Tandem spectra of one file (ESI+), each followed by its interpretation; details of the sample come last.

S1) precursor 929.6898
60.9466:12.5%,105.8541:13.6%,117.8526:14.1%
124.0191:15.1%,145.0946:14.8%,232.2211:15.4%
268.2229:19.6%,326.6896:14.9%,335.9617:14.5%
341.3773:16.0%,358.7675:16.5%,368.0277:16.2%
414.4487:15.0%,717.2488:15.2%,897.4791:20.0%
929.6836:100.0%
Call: Unassigned. RT = 690 s

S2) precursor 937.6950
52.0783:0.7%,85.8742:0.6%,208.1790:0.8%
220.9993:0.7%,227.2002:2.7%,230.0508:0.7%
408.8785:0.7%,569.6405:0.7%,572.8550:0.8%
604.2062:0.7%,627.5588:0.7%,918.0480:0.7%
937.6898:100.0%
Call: Unknown. RT = 716 s

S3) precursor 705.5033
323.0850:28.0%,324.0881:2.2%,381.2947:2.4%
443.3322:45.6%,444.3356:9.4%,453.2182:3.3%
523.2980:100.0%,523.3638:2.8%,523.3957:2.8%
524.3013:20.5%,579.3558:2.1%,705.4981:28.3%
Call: Unknown. RT = 738 s

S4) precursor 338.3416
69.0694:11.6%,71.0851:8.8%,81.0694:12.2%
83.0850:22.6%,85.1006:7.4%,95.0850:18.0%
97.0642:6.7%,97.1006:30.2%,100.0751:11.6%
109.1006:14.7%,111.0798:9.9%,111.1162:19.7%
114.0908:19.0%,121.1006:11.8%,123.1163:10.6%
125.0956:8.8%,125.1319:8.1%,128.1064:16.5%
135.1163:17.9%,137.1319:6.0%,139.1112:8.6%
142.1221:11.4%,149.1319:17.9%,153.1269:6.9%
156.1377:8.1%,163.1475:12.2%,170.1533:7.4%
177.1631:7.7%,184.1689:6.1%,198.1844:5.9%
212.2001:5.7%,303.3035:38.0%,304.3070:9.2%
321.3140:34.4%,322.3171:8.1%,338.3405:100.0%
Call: Neutral losses: H3N (ammonia) to 321.3140. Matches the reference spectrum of FA 22:1 amide: C22H43NO, ion [M+H]+. Belongs to fatty acid amide. RT = 689 s

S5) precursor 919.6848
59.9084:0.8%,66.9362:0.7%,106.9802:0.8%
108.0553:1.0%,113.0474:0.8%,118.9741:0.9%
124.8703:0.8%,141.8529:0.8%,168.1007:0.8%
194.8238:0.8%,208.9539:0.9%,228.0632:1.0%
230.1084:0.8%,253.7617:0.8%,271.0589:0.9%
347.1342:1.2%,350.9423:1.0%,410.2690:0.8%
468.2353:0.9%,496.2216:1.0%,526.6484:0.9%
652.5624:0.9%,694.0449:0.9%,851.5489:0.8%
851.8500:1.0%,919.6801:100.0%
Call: No annotation. RT = 744 s

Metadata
Source given for the study: environmental samples
MS platform: LTQ Orbitrap Elite
Material: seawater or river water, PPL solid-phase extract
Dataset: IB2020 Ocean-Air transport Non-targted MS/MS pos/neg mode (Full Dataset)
